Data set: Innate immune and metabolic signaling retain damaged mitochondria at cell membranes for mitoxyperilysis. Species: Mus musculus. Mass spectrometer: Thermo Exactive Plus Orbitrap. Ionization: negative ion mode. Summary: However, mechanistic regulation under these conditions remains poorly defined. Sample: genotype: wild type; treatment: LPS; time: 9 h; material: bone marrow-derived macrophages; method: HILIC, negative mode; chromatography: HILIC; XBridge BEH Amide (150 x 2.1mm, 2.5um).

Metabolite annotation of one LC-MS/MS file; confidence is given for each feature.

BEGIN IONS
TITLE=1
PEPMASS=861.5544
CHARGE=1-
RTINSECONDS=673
78.9588 14 O3P-
96.9696 4 H2O4P-
152.9960 18 C3H6O5P-
223.0014 9 C6H8O7P-
241.0121 36 C6H10O8P-
259.0224 4
279.2331 10 C18H31O2-
281.2487 100 C18H33O2-
283.2643 7 C18H35O2-
297.0385 3
315.0487 3
417.2414 4 C21H38O6P-
579.2949 3
861.5553 2 C45H82O13P- (precursor)
END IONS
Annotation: [M-H]- of PI 18:1_18:1, C45H83O13P (rule-based lipid annotation).

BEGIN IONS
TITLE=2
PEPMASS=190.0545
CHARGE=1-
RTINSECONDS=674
84.0453 18 C4H6NO-
98.0612 26 C5H8NO- (C2H4O2S lost)
100.0042 3
100.0405 2 C4H6NO2- (C3H6OS lost)
112.0405 9 C5H6NO2- (C2H6OS lost)
142.0511 75 C6H8NO3- (CH4S lost)
147.0314 14
148.0156 3
148.0440 100 C5H10NO2S- (C2H2O lost)
190.0546 40 C7H12NO3S- (precursor)
END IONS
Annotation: Neutral formula C7H13NO3S ([M-H]-); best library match N-acetyl-dl-methionine, SMILES CSCCC(N=C(C)O)C(=O)O. Compound class: Organic acids and derivatives > Carboxylic acids and derivatives.

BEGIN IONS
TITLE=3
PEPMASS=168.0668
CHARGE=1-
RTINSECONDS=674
107.0377 2
108.0455 6 C6H6NO- (C2H4O2 lost)
121.0535 3
122.0613 32 C7H8NO- (CH2O2 lost)
132.8680 4
135.0327 2
138.0562 15 C7H8NO2- (CH2O lost)
150.0562 100 C8H8NO2- (H2O lost)
166.0511 27
168.0668 32 C8H10NO3- (precursor)
END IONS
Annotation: Level 2: pyridoxine | C8H11NO3 | [M-H]- | Cc1ncc(CO)c(CO)c1O. Compound class: Organoheterocyclic compounds > Pyridines and derivatives.

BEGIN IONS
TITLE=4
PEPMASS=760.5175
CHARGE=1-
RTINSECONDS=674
78.9588 57 O3P-
96.9696 9 H2O4P-
134.9855 2
152.9960 100 C3H6O5P-
171.0066 2
253.2175 30 C16H29O2-
255.2331 90 C16H31O2-
281.2488 46 C18H33O2-
283.2644 95 C18H35O2-
391.2261 3
409.2363 3
417.2416 1
419.2576 3
437.2677 2
END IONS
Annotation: Likely formula C40H76NO10P ([M-H]-, ion C40H75NO10P-). Class: Glycerophospholipids.

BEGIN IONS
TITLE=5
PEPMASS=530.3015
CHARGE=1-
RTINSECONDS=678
78.9588 3
152.9960 1
168.0435 2
224.0696 9
242.0802 3
253.2174 21 C16H29O2-
254.2209 1
255.2331 100 C16H31O2-
480.3107 2
END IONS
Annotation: Composition C24H50ClNO7P-; not identified further. Class: Glycerophospholipids.

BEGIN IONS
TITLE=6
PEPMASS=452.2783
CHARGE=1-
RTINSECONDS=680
78.9588 4
140.0119 3
196.0383 10 C5H11NO5P-
214.0488 1
227.2022 3
255.2331 100 C16H31O2-
END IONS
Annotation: Fragments are those of a lysophosphatidylethanolamine. Mass fits LPE 16:0, C21H44NO7P, as [M-H]-.

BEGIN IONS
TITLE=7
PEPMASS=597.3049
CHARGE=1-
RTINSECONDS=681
78.9587 15 O3P-
96.9697 3
152.9960 89 C3H6O5P-
171.0066 3
223.0015 12 C6H8O7P-
241.0121 31 C6H10O8P-
259.0224 3
281.2487 100 C18H33O2-
315.0489 17 C9H16O10P-
333.0594 2
597.3056 3 C27H50O12P- (precursor)
END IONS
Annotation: lysophosphatidylinositol; LPI 18:1; C27H51O12P; [M-H]-. Double-bond position and branching are not determined.

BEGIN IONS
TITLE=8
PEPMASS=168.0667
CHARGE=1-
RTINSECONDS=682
107.0378 1
108.0456 6 C6H6NO- (C2H4O2 lost)
121.0534 5
122.0613 30 C7H8NO- (CH2O2 lost)
132.8681 5
135.0328 2
138.0562 14 C7H8NO2- (CH2O lost)
149.9727 1
150.0562 100 C8H8NO2- (H2O lost)
166.0512 28
168.0668 32 C8H10NO3- (precursor)
END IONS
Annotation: [M-H]- of pyridoxine (C8H11NO3); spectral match. Cc1ncc(CO)c(CO)c1O. (Organoheterocyclic compounds / Pyridines and derivatives)

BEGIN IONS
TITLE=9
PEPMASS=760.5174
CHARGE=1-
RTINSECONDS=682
78.9588 56 O3P-
96.9697 9 H2O4P-
134.9854 2
152.9960 100 C3H6O5P-
171.0064 2
253.2174 32 C16H29O2-
255.2331 90 C16H31O2-
281.2487 45 C18H33O2-
283.2644 89 C18H35O2-
391.2260 3
409.2365 3
419.2563 3
437.2682 3
END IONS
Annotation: Likely formula C40H76NO10P ([M-H]-, ion C40H75NO10P-). Class: Glycerophospholipids.

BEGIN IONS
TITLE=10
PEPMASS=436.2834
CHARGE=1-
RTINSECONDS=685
78.9588 72 O3P-
122.0013 2
140.0119 73 C2H7NO4P-
152.9960 14 C3H6O5P-
161.1643 1
165.1442 1
196.0382 100 C5H11NO5P-
237.2223 1
239.2382 66 C16H31O-
375.2307 10 C19H36O5P- (C2H7NO lost)
436.2838 54 C21H43NO6P- (precursor)
END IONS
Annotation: Composition C21H43NO6P-; not identified further. Class: Glycerophospholipids.

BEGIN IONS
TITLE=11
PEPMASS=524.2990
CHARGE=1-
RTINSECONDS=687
78.9588 24 O3P-
96.9697 2
152.9960 100 C3H6O5P-
171.0066 3 C3H8O6P-
283.2643 2 C18H35O2-
437.2678 3 C21H42O7P- (C3H5NO2 lost)
END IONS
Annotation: Lipid LPS 18:0 (C24H48NO9P, [M-H]-), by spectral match. (lysophosphatidylserine)

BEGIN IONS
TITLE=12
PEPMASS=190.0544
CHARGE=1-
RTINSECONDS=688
84.0453 18 C4H6NO-
98.0612 23 C5H8NO- (C2H4O2S lost)
100.0040 3
100.0404 2 C4H6NO2- (C3H6OS lost)
112.0405 10 C5H6NO2- (C2H6OS lost)
119.0364 2
142.0511 74 C6H8NO3- (CH4S lost)
146.0645 1 C6H12NOS- (CO2 lost)
147.0314 21
148.0157 2
148.0440 100 C5H10NO2S- (C2H2O lost)
190.0545 39 C7H12NO3S- (precursor)
END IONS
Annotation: C7H13NO3S, seen as [M-H]-. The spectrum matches N-acetyl-dl-methionine, O=C(O)C(CCSC)N=C(C)O (MSI level 2). Class: Organic acids and derivatives / Carboxylic acids and derivatives.

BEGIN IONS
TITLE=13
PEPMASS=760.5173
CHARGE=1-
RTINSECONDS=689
78.9588 55 O3P-
96.9696 10 H2O4P-
134.9856 2
152.9960 100 C3H6O5P-
171.0065 2
253.2173 30 C16H29O2-
255.2330 84 C16H31O2-
281.2487 43 C18H33O2-
283.2643 91 C18H35O2-
391.2253 3
409.2361 3
419.2568 3
437.2678 2
END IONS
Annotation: Likely formula C40H76NO10P ([M-H]-, ion C40H75NO10P-). Class: Glycerophospholipids.

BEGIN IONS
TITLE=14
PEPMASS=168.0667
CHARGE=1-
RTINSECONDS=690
107.0377 2
108.0455 5 C6H6NO- (C2H4O2 lost)
121.0534 5
122.0612 33 C7H8NO- (CH2O2 lost)
132.8680 8
138.0562 15 C7H8NO2- (CH2O lost)
150.0562 100 C8H8NO2- (H2O lost)
166.0511 30
168.0668 31 C8H10NO3- (precursor)
END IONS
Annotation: C8H11NO3, seen as [M-H]-. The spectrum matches pyridoxine, Cc1ncc(CO)c(CO)c1O (MSI level 2). Belongs to Organoheterocyclic compounds > Pyridines and derivatives.

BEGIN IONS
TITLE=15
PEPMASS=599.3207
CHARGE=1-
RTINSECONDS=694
78.9588 11 O3P-
96.9696 3
152.9960 60 C3H6O5P-
223.0013 2
241.0121 44 C6H10O8P-
259.0224 1
283.2644 100 C18H35O2-
315.0489 19 C9H16O10P-
419.2570 2
599.3207 10 C27H52O12P- (precursor)
END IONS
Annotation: Level 3: LPI 18:0 | C27H53O12P | [M-H]-.

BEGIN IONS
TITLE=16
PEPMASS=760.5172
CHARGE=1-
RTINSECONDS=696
78.9588 57 O3P-
96.9696 9 H2O4P-
134.9854 2
152.9960 100 C3H6O5P-
171.0068 2
253.2174 30 C16H29O2-
255.2331 85 C16H31O2-
281.2487 47 C18H33O2-
283.2644 92 C18H35O2-
391.2264 4
409.2364 3
417.2413 1
419.2574 3
437.2675 2
END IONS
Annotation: Likely formula C40H76NO10P ([M-H]-, ion C40H75NO10P-). Class: Glycerophospholipids.

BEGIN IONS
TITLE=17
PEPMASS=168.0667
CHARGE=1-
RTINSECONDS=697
107.0379 1
108.0456 5 C6H6NO- (C2H4O2 lost)
121.0536 4
122.0612 30 C7H8NO- (CH2O2 lost)
132.8680 20
135.0327 3
138.0563 14 C7H8NO2- (CH2O lost)
149.9726 1
150.0562 100 C8H8NO2- (H2O lost)
166.0512 24
168.0668 31 C8H10NO3- (precursor)
END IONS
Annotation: Neutral formula C8H11NO3 ([M-H]-); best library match pyridoxine, SMILES Cc1ncc(CO)c(CO)c1O. Belongs to Organoheterocyclic compounds > Pyridines and derivatives.

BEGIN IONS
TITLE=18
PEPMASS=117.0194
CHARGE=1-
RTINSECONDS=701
73.0291 100 C3H5O2- (CO2 lost)
99.0088 10 C4H3O3- (H2O lost)
117.0194 35 C4H5O4- (precursor)
END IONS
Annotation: Likely formula C4H6O4 ([M-H]-, ion C4H5O4-).
Possible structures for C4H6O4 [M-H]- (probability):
  Succinic acid, O=C(O)CCC(=O)O: 48%
  not listed: 52%

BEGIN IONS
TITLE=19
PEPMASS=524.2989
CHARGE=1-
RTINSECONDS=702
78.9588 23 O3P-
96.9696 1
152.9960 100 C3H6O5P-
171.0066 3 C3H8O6P-
283.2644 2 C18H35O2-
437.2679 4 C21H42O7P- (C3H5NO2 lost)
END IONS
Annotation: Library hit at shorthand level: LPS 18:0 | C24H48NO9P | [M-H]-. Belongs to lysophosphatidylserine.

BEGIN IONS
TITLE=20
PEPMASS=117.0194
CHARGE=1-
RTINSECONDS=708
73.0291 100 C3H5O2- (CO2 lost)
99.0088 10 C4H3O3- (H2O lost)
117.0194 33 C4H5O4- (precursor)
END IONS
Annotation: Likely formula C4H6O4 ([M-H]-, ion C4H5O4-).
Possible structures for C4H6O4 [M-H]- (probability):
  Succinic acid, O=C(O)CCC(=O)O: 48%
  not listed: 52%
